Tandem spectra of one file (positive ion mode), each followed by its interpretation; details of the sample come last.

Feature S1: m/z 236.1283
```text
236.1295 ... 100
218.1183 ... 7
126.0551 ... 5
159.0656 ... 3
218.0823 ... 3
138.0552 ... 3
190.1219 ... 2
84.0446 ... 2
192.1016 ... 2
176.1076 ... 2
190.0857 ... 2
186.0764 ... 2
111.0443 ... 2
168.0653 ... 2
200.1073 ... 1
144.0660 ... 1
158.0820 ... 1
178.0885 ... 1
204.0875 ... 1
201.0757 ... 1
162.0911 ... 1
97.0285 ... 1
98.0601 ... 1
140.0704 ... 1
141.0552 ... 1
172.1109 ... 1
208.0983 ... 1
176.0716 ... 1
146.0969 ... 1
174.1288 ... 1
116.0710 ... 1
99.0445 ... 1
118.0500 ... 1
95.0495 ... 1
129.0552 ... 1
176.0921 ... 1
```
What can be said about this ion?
Composition C13H18NO3+; not identified further. Observed at 1.0 min.
Peaks:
- 84.0446 C4H6NO+
- 95.0495 C6H7O+
- 97.0285 C5H5O2+
- 98.0601 C5H8NO+
- 99.0445 C5H7O2+
- 111.0443 C6H7O2+
- 116.0710 C5H10NO2+
- 118.0500 C4H8NO3+
- 126.0551 C6H8NO2+
- 129.0552 C6H9O3+
- 138.0552 C7H8NO2+ (C6H10O lost)
- 140.0704 C7H10NO2+ (C6H8O lost)
- 141.0552 C7H9O3+ (C6H9N lost)
- 144.0660 C6H10NO3+ (C7H8 lost)
- 146.0969 C10H12N+ (C3H6O3 lost)
- 158.0820 C7H12NO3+ (C6H6 lost)
- 162.0911 C10H12NO+ (C3H6O2 lost)
- 168.0653 C8H10NO3+ (C5H8 lost)
- 174.1288 C12H16N+ (CH2O3 lost)
- 176.0716 C10H10NO2+ (C3H8O lost)
- 176.1076 C11H14NO+ (C2H4O2 lost)
- 190.0857 C11H12NO2+ (C2H6O lost)
- 190.1219 C12H16NO+ (CH2O2 lost)
- 192.1016 C11H14NO2+ (C2H4O lost)
- 200.1073 C13H14NO+ (2 H2O lost)
- 218.1183 C13H16NO2+ (H2O lost)
- 236.1295 C13H18NO3+ precursor

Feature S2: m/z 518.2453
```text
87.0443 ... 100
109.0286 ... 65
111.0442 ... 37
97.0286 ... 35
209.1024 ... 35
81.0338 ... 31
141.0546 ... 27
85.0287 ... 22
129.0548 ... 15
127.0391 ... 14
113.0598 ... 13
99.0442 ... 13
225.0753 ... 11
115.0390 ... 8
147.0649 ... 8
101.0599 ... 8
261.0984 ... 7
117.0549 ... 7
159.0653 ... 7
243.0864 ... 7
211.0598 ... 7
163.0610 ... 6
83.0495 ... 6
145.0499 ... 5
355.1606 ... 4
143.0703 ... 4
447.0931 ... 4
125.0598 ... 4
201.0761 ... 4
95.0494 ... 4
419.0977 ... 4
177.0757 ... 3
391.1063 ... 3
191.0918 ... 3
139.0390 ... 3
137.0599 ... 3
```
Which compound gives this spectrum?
Likely formula C20H36O14 ([M+NH4]+, ion C20H40NO14+). Likely class: Organooxygen compounds. Observed at 1.0 min.
Peaks:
- 81.0338 C5H5O+
- 83.0495 C5H7O+
- 85.0287 C4H5O2+
- 87.0443 C4H7O2+
- 97.0286 C5H5O2+
- 99.0442 C5H7O2+
- 101.0599 C5H9O2+
- 109.0286 C6H5O2+
- 111.0442 C6H7O2+
- 113.0598 C6H9O2+
- 115.0390 C5H7O3+
- 117.0549 C5H9O3+
- 125.0598 C7H9O2+
- 127.0391 C6H7O3+
- 129.0548 C6H9O3+
- 141.0546 C7H9O3+
- 143.0703 C7H11O3+
- 145.0499 C6H9O4+
- 147.0649 C6H11O4+
- 159.0653 C7H11O4+
- 163.0610 C6H11O5+
- 209.1024 C8H17O6+
- 211.0598 C10H11O5+
- 225.0753 C11H13O5+
- 243.0864 C11H15O6+
- 355.1606 C14H27O10+

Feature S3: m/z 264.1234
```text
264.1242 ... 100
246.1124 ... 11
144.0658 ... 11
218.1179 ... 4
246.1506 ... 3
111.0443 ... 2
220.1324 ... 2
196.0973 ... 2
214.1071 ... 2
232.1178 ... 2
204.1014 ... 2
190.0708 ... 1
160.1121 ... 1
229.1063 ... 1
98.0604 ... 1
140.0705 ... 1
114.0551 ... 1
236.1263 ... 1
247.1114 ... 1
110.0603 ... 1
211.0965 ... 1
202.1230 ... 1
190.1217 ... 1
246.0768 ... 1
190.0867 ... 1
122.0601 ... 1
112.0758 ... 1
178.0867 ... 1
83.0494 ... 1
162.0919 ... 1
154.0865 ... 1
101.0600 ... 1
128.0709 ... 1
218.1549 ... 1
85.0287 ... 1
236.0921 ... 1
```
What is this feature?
Composition C14H18NO4+; not identified further. Observed at 1.1 min.
Peaks:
- 83.0494 C5H7O+
- 85.0287 C4H5O2+
- 98.0604 C5H8NO+
- 101.0600 C5H9O2+
- 110.0603 C6H8NO+
- 111.0443 C6H7O2+
- 112.0758 C6H10NO+
- 114.0551 C5H8NO2+
- 122.0601 C7H8NO+
- 128.0709 C6H10NO2+
- 140.0705 C7H10NO2+
- 144.0658 C6H10NO3+
- 154.0865 C8H12NO2+
- 160.1121 C11H14N+
- 162.0919 C10H12NO+
- 178.0867 C10H12NO2+ (C4H6O2 lost)
- 190.0867 C11H12NO2+ (C3H6O2 lost)
- 196.0973 C10H14NO3+ (C4H4O lost)
- 202.1230 C13H16NO+ (CH2O3 lost)
- 204.1014 C12H14NO2+ (C2H4O2 lost)
- 211.0965 C11H15O4+ (C3H3N lost)
- 214.1071 C10H16NO4+ (C4H2 lost)
- 218.1179 C13H16NO2+ (CH2O2 lost)
- 236.0921 C12H14NO4+ (C2H4 lost)
- 246.1124 C14H16NO3+ (H2O lost)
- 264.1242 C14H18NO4+ precursor

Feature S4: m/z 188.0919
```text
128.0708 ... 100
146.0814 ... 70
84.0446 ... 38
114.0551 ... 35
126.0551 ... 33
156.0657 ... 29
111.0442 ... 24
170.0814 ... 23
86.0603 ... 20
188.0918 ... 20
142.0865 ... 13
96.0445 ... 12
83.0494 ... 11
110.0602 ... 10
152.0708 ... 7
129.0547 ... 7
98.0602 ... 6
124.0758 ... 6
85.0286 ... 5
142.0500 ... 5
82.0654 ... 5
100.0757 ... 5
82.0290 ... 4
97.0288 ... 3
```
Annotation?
Composition C8H14NO4+; not identified further. Likely class: Organooxygen compounds. Observed at 1.1 min.
Peaks:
- 82.0654 C5H8N+
- 83.0494 C5H7O+
- 84.0446 C4H6NO+
- 85.0286 C4H5O2+
- 86.0603 C4H8NO+
- 96.0445 C5H6NO+ (C3H8O3 lost)
- 98.0602 C5H8NO+ (C3H6O3 lost)
- 100.0757 C5H10NO+ (C3H4O3 lost)
- 110.0602 C6H8NO+ (C2H6O3 lost)
- 111.0442 C6H7O2+ (C2H7NO2 lost)
- 114.0551 C5H8NO2+ (C3H6O2 lost)
- 124.0758 C7H10NO+ (CH2O2 + H2O lost)
- 126.0551 C6H8NO2+ (C2H6O2 lost)
- 128.0708 C6H10NO2+ (C2H4O2 lost)
- 129.0547 C6H9O3+ (C2H5NO lost)
- 142.0500 C6H8NO3+ (C2H6O lost)
- 142.0865 C7H12NO2+ (CH2O2 lost)
- 146.0814 C6H12NO3+ (C2H2O lost)
- 152.0708 C8H10NO2+ (2 H2O lost)
- 156.0657 C7H10NO3+ (CH4O lost)
- 170.0814 C8H12NO3+ (H2O lost)
- 188.0918 C8H14NO4+ precursor

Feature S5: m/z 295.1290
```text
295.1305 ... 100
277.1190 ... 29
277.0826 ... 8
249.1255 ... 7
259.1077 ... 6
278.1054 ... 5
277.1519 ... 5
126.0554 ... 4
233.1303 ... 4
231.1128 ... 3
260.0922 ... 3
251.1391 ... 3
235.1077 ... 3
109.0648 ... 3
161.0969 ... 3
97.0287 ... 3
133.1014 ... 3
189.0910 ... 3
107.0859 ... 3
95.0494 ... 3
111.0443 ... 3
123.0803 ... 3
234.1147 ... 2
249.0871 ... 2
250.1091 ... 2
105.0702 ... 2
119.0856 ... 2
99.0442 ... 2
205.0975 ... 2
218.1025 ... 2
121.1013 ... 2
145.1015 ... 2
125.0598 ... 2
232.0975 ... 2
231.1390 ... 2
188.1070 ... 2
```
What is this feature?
Composition C14H19N2O5+; not identified further. Observed at 1.2 min.
Peaks:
- 95.0494 C6H7O+
- 97.0287 C5H5O2+
- 99.0442 C5H7O2+
- 105.0702 C8H9+
- 107.0859 C8H11+
- 109.0648 C7H9O+
- 111.0443 C6H7O2+
- 119.0856 C9H11+
- 121.1013 C9H13+
- 123.0803 C8H11O+
- 125.0598 C7H9O2+
- 126.0554 C6H8NO2+
- 133.1014 C10H13+
- 145.1015 C11H13+
- 161.0969 C11H13O+
- 188.1070 C12H14NO+
- 189.0910 C12H13O2+
- 205.0975 C11H13N2O2+ (C3H6O3 lost)
- 218.1025 C9H16NO5+ (C5H3N lost)
- 231.1128 C13H15N2O2+ (CH2O2 + H2O lost)
- 232.0975 C13H14NO3+ (CH5NO2 lost)
- 235.1077 C12H15N2O3+ (C2H4O2 lost)
- 249.0871 C12H13N2O4+ (C2H6O lost)
- 251.1391 C13H19N2O3+ (CO2 lost)
- 259.1077 C14H15N2O3+ (2 H2O lost)
- 260.0922 C14H14NO4+ (H2O + NH3 lost)
- 277.1190 C14H17N2O4+ (H2O lost)
- 295.1305 C14H19N2O5+ precursor

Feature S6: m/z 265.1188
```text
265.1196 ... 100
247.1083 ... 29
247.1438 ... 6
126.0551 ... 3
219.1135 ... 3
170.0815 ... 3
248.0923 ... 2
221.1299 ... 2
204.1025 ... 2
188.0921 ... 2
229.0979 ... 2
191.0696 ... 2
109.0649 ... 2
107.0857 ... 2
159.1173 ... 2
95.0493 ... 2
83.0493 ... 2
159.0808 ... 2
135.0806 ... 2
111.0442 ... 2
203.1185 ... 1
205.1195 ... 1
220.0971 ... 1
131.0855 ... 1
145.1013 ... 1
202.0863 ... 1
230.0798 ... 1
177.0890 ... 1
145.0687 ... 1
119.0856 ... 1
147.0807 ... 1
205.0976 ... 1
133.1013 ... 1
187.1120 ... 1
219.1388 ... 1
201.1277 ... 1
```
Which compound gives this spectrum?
Composition C13H17N2O4+; not identified further. Observed at 1.2 min.
Peaks:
- 83.0493 C5H7O+
- 95.0493 C6H7O+
- 107.0857 C8H11+
- 109.0649 C7H9O+
- 111.0442 C6H7O2+
- 119.0856 C9H11+
- 126.0551 C6H8NO2+
- 131.0855 C10H11+
- 133.1013 C10H13+
- 135.0806 C9H11O+
- 145.1013 C11H13+
- 147.0807 C10H11O+
- 159.0808 C11H11O+
- 159.1173 C12H15+
- 170.0815 C8H12NO3+ (C5H5NO lost)
- 188.0921 C8H14NO4+ (C5H3N lost)
- 191.0696 C11H11O3+ (C2H6N2O lost)
- 202.0863 C12H12NO2+ (CH5NO2 lost)
- 203.1185 C12H15N2O+ (CH2O3 lost)
- 204.1025 C12H14NO2+ (CH3NO2 lost)
- 205.0976 C11H13N2O2+ (C2H4O2 lost)
- 219.1135 C12H15N2O2+ (CH2O2 lost)
- 220.0971 C12H14NO3+ (CH3NO lost)
- 229.0979 C13H13N2O2+ (2 H2O lost)
- 247.1083 C13H15N2O3+ (H2O lost)
- 248.0923 C13H14NO4+ (NH3 lost)
- 265.1196 C13H17N2O4+ precursor

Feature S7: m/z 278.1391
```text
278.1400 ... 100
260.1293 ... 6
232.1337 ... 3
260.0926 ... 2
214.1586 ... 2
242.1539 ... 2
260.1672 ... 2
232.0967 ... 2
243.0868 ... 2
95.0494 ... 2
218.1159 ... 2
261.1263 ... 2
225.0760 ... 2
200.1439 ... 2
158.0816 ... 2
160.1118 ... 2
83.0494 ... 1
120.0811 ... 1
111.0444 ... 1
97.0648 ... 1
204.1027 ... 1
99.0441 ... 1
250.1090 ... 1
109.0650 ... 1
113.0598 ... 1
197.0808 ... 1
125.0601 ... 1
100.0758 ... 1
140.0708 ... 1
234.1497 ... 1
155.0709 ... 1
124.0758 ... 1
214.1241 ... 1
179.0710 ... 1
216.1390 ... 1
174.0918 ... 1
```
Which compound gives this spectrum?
Composition C15H20NO4+; not identified further. Observed at 1.2 min.
Peaks:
- 83.0494 C5H7O+
- 95.0494 C6H7O+
- 97.0648 C6H9O+
- 99.0441 C5H7O2+
- 100.0758 C5H10NO+
- 109.0650 C7H9O+
- 111.0444 C6H7O2+
- 113.0598 C6H9O2+
- 120.0811 C8H10N+
- 124.0758 C7H10NO+
- 125.0601 C7H9O2+
- 140.0708 C7H10NO2+
- 155.0709 C8H11O3+
- 158.0816 C7H12NO3+
- 160.1118 C11H14N+
- 174.0918 C11H12NO+
- 179.0710 C10H11O3+ (C5H9NO lost)
- 197.0808 C10H13O4+ (C5H7N lost)
- 200.1439 C14H18N+ (CH2O4 lost)
- 204.1027 C12H14NO2+ (C3H6O2 lost)
- 216.1390 C14H18NO+ (CH2O3 lost)
- 232.0967 C13H14NO3+ (C2H6O lost)
- 232.1337 C14H18NO2+ (CH2O2 lost)
- 234.1497 C14H20NO2+ (CO2 lost)
- 260.1293 C15H18NO3+ (H2O lost)
- 278.1400 C15H20NO4+ precursor
Candidates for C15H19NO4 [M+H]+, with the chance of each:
- 13% 2-[(4-methoxyphenyl)carbamoyl]cyclohexane-1-carboxylic acid, COc1ccc(NC(=O)C2CCCCC2C(=O)O)cc1
- 87% other

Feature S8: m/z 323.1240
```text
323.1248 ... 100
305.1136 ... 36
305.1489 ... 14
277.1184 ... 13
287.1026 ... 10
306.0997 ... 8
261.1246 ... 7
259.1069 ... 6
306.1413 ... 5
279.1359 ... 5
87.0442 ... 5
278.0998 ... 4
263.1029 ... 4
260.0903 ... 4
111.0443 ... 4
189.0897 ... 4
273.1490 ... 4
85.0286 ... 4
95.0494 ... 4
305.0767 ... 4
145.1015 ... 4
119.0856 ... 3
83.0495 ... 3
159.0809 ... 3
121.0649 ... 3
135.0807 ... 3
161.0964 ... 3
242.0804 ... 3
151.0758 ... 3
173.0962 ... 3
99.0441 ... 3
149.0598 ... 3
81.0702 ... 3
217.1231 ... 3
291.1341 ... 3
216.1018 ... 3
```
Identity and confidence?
Composition C15H19N2O6+; not identified further. Observed at 1.2 min.
Peaks:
- 81.0702 C6H9+
- 83.0495 C5H7O+
- 85.0286 C4H5O2+
- 87.0442 C4H7O2+
- 95.0494 C6H7O+
- 99.0441 C5H7O2+
- 111.0443 C6H7O2+
- 119.0856 C9H11+
- 121.0649 C8H9O+
- 135.0807 C9H11O+
- 145.1015 C11H13+
- 149.0598 C9H9O2+
- 151.0758 C9H11O2+
- 159.0809 C11H11O+
- 161.0964 C11H13O+
- 173.0962 C12H13O+
- 216.1018 C13H14NO2+
- 217.1231 C14H17O2+
- 261.1246 C14H17N2O3+ (CH2O3 lost)
- 263.1029 C13H15N2O4+ (C2H4O2 lost)
- 277.1184 C14H17N2O4+ (CH2O2 lost)
- 287.1026 C15H15N2O4+ (2 H2O lost)
- 305.1136 C15H17N2O5+ (H2O lost)
- 323.1248 C15H19N2O6+ precursor

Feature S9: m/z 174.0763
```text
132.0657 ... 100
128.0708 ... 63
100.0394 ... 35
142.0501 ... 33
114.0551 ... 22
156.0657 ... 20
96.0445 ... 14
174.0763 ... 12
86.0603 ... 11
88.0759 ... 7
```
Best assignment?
Likely formula C7H11NO4 ([M+H]+, ion C7H12NO4+). Likely class: Carboxylic acids and derivatives. Observed at 1.3 min.
Peaks:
- 86.0603 C4H8NO+ (C3H4O3 lost)
- 88.0759 C4H10NO+ (C3H2O3 lost)
- 96.0445 C5H6NO+ (C2H6O3 lost)
- 100.0394 C4H6NO2+ (C3H6O2 lost)
- 114.0551 C5H8NO2+ (C2H4O2 lost)
- 128.0708 C6H10NO2+ (CH2O2 lost)
- 132.0657 C5H10NO3+ (C2H2O lost)
- 142.0501 C6H8NO3+ (CH4O lost)
- 156.0657 C7H10NO3+ (H2O lost)
- 174.0763 C7H12NO4+ precursor

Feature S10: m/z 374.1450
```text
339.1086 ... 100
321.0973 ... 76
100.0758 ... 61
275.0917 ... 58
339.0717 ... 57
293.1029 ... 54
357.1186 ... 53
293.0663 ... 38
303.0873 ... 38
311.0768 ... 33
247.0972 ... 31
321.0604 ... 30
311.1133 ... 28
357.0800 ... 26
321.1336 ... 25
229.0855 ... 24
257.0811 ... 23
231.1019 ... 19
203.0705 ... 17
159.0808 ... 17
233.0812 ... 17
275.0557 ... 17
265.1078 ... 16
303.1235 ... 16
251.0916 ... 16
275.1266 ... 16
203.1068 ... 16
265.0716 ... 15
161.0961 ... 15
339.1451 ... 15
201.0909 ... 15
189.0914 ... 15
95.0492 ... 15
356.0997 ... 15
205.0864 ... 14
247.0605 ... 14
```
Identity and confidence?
Composition C16H24NO9+; not identified further. Observed at 1.4 min.
Peaks:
- 95.0492 C6H7O+
- 159.0808 C11H11O+
- 161.0961 C11H13O+
- 189.0914 C12H13O2+
- 201.0909 C13H13O2+
- 203.0705 C12H11O3+
- 203.1068 C13H15O2+
- 205.0864 C12H13O3+
- 229.0855 C14H13O3+
- 231.1019 C14H15O3+
- 233.0812 C13H13O4+
- 247.0605 C13H11O5+
- 247.0972 C14H15O4+
- 251.0916 C13H15O5+
- 257.0811 C15H13O4+
- 265.0716 C13H13O6+
- 265.1078 C14H17O5+
- 275.0557 C14H11O6+ (C2H13NO3 lost)
- 275.0917 C15H15O5+ (CH9NO4 lost)
- 293.0663 C14H13O7+ (C2H11NO2 lost)
- 293.1029 C15H17O6+ (CH7NO3 lost)
- 303.0873 C16H15O6+ (H9NO3 lost)
- 311.0768 C14H15O8+ (C2H9NO lost)
- 311.1133 C15H19O7+ (CH5NO2 lost)
- 321.0973 C16H17O7+ (2 H2O + NH3 lost)
- 339.1086 C16H19O8+ (H2O + NH3 lost)
- 357.1186 C16H21O9+ (NH3 lost)

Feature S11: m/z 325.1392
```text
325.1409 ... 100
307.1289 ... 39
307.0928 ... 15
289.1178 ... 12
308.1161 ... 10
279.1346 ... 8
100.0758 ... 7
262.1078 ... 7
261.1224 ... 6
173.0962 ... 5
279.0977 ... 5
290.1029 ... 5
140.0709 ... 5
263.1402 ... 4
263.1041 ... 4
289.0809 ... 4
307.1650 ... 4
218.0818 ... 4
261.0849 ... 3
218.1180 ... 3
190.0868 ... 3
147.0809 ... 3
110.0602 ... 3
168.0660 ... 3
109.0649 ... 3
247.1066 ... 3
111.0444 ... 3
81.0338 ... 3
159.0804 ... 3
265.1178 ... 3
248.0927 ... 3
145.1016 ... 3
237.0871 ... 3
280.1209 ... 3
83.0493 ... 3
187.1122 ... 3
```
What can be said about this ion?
Composition C15H21N2O6+; not identified further. Observed at 1.5 min.
Peaks:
- 81.0338 C5H5O+
- 83.0493 C5H7O+
- 100.0758 C5H10NO+
- 109.0649 C7H9O+
- 110.0602 C6H8NO+
- 111.0444 C6H7O2+
- 140.0709 C7H10NO2+
- 145.1016 C11H13+
- 147.0809 C10H11O+
- 159.0804 C11H11O+
- 168.0660 C8H10NO3+
- 173.0962 C12H13O+
- 187.1122 C13H15O+
- 190.0868 C11H12NO2+
- 218.0818 C12H12NO3+
- 218.1180 C13H16NO2+
- 237.0871 C11H13N2O4+ (C4H8O2 lost)
- 248.0927 C13H14NO4+ (C2H7NO2 lost)
- 262.1078 C14H16NO4+ (CH5NO2 lost)
- 263.1402 C14H19N2O3+ (CH2O3 lost)
- 265.1178 C13H17N2O4+ (C2H4O2 lost)
- 279.0977 C13H15N2O5+ (C2H6O lost)
- 279.1346 C14H19N2O4+ (CH2O2 lost)
- 289.1178 C15H17N2O4+ (2 H2O lost)
- 290.1029 C15H16NO5+ (H2O + NH3 lost)
- 307.1289 C15H19N2O5+ (H2O lost)
- 325.1409 C15H21N2O6+ precursor

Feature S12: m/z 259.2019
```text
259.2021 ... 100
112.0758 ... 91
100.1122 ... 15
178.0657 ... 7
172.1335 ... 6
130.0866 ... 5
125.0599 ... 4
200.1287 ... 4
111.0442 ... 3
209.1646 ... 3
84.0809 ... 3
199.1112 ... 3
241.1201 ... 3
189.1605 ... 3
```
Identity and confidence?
Composition C13H27N2O3+; not identified further. Observed at 1.5 min.
Peaks:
- 100.1122 C6H14N+
- 112.0758 C6H10NO+
- 125.0599 C7H9O2+
- 130.0866 C6H12NO2+
- 172.1335 C9H18NO2+ (C4H9NO lost)
- 200.1287 C10H18NO3+ (C3H9N lost)
- 259.2021 C13H27N2O3+ precursor

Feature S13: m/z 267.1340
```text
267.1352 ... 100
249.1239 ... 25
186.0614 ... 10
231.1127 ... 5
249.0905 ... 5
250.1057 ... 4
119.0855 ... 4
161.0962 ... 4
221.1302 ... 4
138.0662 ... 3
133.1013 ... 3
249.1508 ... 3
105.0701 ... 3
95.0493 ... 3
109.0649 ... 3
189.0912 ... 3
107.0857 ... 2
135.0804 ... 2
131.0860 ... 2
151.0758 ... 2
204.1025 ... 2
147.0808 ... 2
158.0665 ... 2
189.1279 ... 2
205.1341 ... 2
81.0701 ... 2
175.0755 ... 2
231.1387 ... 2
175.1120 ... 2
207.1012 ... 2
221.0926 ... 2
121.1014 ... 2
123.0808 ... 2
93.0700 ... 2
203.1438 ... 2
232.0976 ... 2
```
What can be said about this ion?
Composition C13H19N2O4+; not identified further. Observed at 1.5 min.
Peaks:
- 81.0701 C6H9+
- 93.0700 C7H9+
- 95.0493 C6H7O+
- 105.0701 C8H9+
- 107.0857 C8H11+
- 109.0649 C7H9O+
- 119.0855 C9H11+
- 121.1014 C9H13+
- 123.0808 C8H11O+
- 131.0860 C10H11+
- 133.1013 C10H13+
- 135.0804 C9H11O+
- 147.0808 C10H11O+
- 151.0758 C9H11O2+
- 161.0962 C11H13O+
- 175.0755 C11H11O2+ (C2H8N2O2 lost)
- 175.1120 C12H15O+ (CH4N2O3 lost)
- 189.0912 C12H13O2+ (CH6N2O2 lost)
- 204.1025 C12H14NO2+ (CH5NO2 lost)
- 205.1341 C12H17N2O+ (CH2O3 lost)
- 207.1012 C12H15O3+ (CH4N2O lost)
- 221.0926 C11H13N2O3+ (C2H6O lost)
- 231.1127 C13H15N2O2+ (2 H2O lost)
- 232.0976 C13H14NO3+ (H2O + NH3 lost)
- 249.1239 C13H17N2O3+ (H2O lost)
- 267.1352 C13H19N2O4+ precursor

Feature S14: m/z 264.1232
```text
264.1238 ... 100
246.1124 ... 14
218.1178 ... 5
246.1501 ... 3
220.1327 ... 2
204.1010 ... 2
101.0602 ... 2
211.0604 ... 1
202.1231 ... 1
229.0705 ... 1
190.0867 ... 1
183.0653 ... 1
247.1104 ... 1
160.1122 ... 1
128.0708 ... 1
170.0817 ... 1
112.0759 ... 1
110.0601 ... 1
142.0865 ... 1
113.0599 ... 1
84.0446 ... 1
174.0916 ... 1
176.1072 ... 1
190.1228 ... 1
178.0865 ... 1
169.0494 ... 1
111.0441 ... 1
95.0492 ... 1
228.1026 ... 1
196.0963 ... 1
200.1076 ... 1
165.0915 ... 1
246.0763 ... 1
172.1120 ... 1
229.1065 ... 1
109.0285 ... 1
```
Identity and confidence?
Composition C14H18NO4+; not identified further. Observed at 1.5 min.
Peaks:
- 84.0446 C4H6NO+
- 95.0492 C6H7O+
- 101.0602 C5H9O2+
- 109.0285 C6H5O2+
- 110.0601 C6H8NO+
- 111.0441 C6H7O2+
- 112.0759 C6H10NO+
- 113.0599 C6H9O2+
- 128.0708 C6H10NO2+
- 142.0865 C7H12NO2+
- 160.1122 C11H14N+
- 165.0915 C10H13O2+ (C4H5NO2 lost)
- 169.0494 C8H9O4+ (C6H9N lost)
- 170.0817 C8H12NO3+ (C6H6O lost)
- 172.1120 C12H14N+ (C2H4O4 lost)
- 174.0916 C11H12NO+ (C3H6O3 lost)
- 176.1072 C11H14NO+ (C3H4O3 lost)
- 178.0865 C10H12NO2+ (C4H6O2 lost)
- 183.0653 C9H11O4+ (C5H7N lost)
- 190.0867 C11H12NO2+ (C3H6O2 lost)
- 190.1228 C12H16NO+ (C2H2O3 lost)
- 196.0963 C10H14NO3+ (C4H4O lost)
- 200.1076 C13H14NO+ (CH2O2 + H2O lost)
- 202.1231 C13H16NO+ (CH2O3 lost)
- 218.1178 C13H16NO2+ (CH2O2 lost)
- 220.1327 C13H18NO2+ (CO2 lost)
- 228.1026 C14H14NO2+ (2 H2O lost)
- 246.1124 C14H16NO3+ (H2O lost)
- 264.1238 C14H18NO4+ precursor

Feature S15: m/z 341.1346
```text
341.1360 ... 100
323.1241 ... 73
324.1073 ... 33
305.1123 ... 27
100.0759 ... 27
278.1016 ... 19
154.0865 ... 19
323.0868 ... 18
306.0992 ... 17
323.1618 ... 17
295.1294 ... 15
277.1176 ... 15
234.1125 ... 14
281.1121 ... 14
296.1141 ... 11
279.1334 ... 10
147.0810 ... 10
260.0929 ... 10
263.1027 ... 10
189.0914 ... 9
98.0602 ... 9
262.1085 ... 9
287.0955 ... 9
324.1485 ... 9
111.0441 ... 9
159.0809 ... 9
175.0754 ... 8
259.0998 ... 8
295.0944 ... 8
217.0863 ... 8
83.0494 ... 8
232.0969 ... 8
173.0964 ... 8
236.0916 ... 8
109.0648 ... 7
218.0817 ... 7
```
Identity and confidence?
Composition C15H21N2O7+; not identified further. Observed at 1.6 min.
Peaks:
- 83.0494 C5H7O+
- 98.0602 C5H8NO+
- 100.0759 C5H10NO+
- 109.0648 C7H9O+
- 111.0441 C6H7O2+
- 147.0810 C10H11O+
- 154.0865 C8H12NO2+
- 159.0809 C11H11O+
- 173.0964 C12H13O+
- 175.0754 C11H11O2+
- 189.0914 C12H13O2+
- 217.0863 C13H13O3+
- 218.0817 C12H12NO3+
- 232.0969 C13H14NO3+
- 234.1125 C13H16NO3+
- 236.0916 C12H14NO4+
- 260.0929 C14H14NO4+ (CH7NO3 lost)
- 262.1085 C14H16NO4+ (CH5NO3 lost)
- 263.1027 C13H15N2O4+ (C2H6O3 lost)
- 279.1334 C14H19N2O4+ (CH2O3 lost)
- 295.1294 C14H19N2O5+ (CH2O2 lost)
- 296.1141 C14H18NO6+ (CH3NO lost)
- 323.1241 C15H19N2O6+ (H2O lost)
- 324.1073 C15H18NO7+ (NH3 lost)
- 341.1360 C15H21N2O7+ precursor

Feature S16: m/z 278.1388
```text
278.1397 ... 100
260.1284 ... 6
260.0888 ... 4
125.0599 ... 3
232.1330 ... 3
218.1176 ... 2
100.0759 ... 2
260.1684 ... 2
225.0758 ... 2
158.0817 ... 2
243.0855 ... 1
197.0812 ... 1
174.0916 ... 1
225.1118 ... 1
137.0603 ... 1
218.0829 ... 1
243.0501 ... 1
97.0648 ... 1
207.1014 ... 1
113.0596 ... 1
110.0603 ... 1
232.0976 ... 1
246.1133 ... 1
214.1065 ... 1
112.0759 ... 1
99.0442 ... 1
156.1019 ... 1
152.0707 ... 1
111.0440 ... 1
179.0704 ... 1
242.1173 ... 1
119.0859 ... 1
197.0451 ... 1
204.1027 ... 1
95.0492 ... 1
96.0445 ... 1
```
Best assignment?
Composition C15H20NO4+; not identified further. Observed at 1.6 min.
Peaks:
- 95.0492 C6H7O+
- 96.0445 C5H6NO+
- 97.0648 C6H9O+
- 99.0442 C5H7O2+
- 100.0759 C5H10NO+
- 110.0603 C6H8NO+
- 111.0440 C6H7O2+
- 112.0759 C6H10NO+
- 113.0596 C6H9O2+
- 119.0859 C9H11+
- 125.0599 C7H9O2+
- 137.0603 C8H9O2+
- 152.0707 C8H10NO2+
- 156.1019 C8H14NO2+
- 158.0817 C7H12NO3+
- 174.0916 C11H12NO+
- 179.0704 C10H11O3+ (C5H9NO lost)
- 197.0812 C10H13O4+ (C5H7N lost)
- 204.1027 C12H14NO2+ (C3H6O2 lost)
- 207.1014 C12H15O3+ (C3H5NO lost)
- 218.1176 C13H16NO2+ (C2H4O2 lost)
- 225.1118 C12H17O4+ (C3H3N lost)
- 232.0976 C13H14NO3+ (C2H6O lost)
- 232.1330 C14H18NO2+ (CH2O2 lost)
- 242.1173 C15H16NO2+ (2 H2O lost)
- 246.1133 C14H16NO3+ (CH4O lost)
- 260.1284 C15H18NO3+ (H2O lost)
- 278.1397 C15H20NO4+ precursor

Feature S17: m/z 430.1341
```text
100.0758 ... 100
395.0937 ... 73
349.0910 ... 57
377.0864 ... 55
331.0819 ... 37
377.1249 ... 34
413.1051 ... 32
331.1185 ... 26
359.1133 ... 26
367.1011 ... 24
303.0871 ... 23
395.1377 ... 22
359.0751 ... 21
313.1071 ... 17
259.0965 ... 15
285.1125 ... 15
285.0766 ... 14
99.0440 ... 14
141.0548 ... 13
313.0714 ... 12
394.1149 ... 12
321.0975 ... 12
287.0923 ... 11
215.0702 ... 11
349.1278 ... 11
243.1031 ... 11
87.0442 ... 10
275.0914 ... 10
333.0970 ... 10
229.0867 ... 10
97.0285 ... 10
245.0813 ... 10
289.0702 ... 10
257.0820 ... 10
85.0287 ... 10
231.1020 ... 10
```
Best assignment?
Composition C18H24NO11+; not identified further. Observed at 1.6 min.
Peaks:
- 85.0287 C4H5O2+
- 87.0442 C4H7O2+
- 97.0285 C5H5O2+
- 99.0440 C5H7O2+
- 141.0548 C7H9O3+
- 215.0702 C13H11O3+
- 229.0867 C14H13O3+
- 231.1020 C14H15O3+
- 245.0813 C14H13O4+
- 257.0820 C15H13O4+
- 259.0965 C15H15O4+
- 275.0914 C15H15O5+
- 285.0766 C16H13O5+
- 285.1125 C17H17O4+
- 287.0923 C16H15O5+
- 289.0702 C15H13O6+
- 303.0871 C16H15O6+
- 313.0714 C17H13O6+
- 321.0975 C16H17O7+
- 331.0819 C17H15O7+ (CH9NO4 lost)
- 333.0970 C17H17O7+ (CH7NO4 lost)
- 349.0910 C17H17O8+ (CH7NO3 lost)
- 377.0864 C18H17O9+ (2 H2O + NH3 lost)
- 394.1149 C18H20NO9+ (2 H2O lost)

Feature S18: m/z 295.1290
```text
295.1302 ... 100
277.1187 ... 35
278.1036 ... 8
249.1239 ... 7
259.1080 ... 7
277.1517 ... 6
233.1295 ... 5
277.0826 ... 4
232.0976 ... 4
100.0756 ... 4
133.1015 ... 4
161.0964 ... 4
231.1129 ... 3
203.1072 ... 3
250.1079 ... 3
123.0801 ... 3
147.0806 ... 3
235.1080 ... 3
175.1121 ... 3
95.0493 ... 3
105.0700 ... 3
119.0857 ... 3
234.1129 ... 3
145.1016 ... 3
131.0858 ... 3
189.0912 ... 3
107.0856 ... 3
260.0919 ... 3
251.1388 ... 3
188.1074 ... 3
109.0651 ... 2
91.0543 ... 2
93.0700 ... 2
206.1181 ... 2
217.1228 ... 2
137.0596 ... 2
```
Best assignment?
Composition C14H19N2O5+; not identified further. Observed at 1.6 min.
Peaks:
- 91.0543 C7H7+
- 93.0700 C7H9+
- 95.0493 C6H7O+
- 100.0756 C5H10NO+
- 105.0700 C8H9+
- 107.0856 C8H11+
- 109.0651 C7H9O+
- 119.0857 C9H11+
- 123.0801 C8H11O+
- 131.0858 C10H11+
- 133.1015 C10H13+
- 137.0596 C8H9O2+
- 145.1016 C11H13+
- 147.0806 C10H11O+
- 161.0964 C11H13O+
- 175.1121 C12H15O+
- 188.1074 C12H14NO+
- 189.0912 C12H13O2+
- 203.1072 C13H15O2+ (CH4N2O3 lost)
- 206.1181 C12H16NO2+ (C2H3NO3 lost)
- 231.1129 C13H15N2O2+ (CH2O2 + H2O lost)
- 232.0976 C13H14NO3+ (CH5NO2 lost)
- 233.1295 C13H17N2O2+ (CH2O3 lost)
- 234.1129 C13H16NO3+ (CH3NO2 lost)
- 235.1080 C12H15N2O3+ (C2H4O2 lost)
- 249.1239 C13H17N2O3+ (CH2O2 lost)
- 250.1079 C13H16NO4+ (CH3NO lost)
- 251.1388 C13H19N2O3+ (CO2 lost)
- 259.1080 C14H15N2O3+ (2 H2O lost)
- 260.0919 C14H14NO4+ (H2O + NH3 lost)
- 277.1187 C14H17N2O4+ (H2O lost)
- 278.1036 C14H16NO5+ (NH3 lost)
- 295.1302 C14H19N2O5+ precursor

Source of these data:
Source given for the study: environmental samples
MS platform: Q Exactive
Study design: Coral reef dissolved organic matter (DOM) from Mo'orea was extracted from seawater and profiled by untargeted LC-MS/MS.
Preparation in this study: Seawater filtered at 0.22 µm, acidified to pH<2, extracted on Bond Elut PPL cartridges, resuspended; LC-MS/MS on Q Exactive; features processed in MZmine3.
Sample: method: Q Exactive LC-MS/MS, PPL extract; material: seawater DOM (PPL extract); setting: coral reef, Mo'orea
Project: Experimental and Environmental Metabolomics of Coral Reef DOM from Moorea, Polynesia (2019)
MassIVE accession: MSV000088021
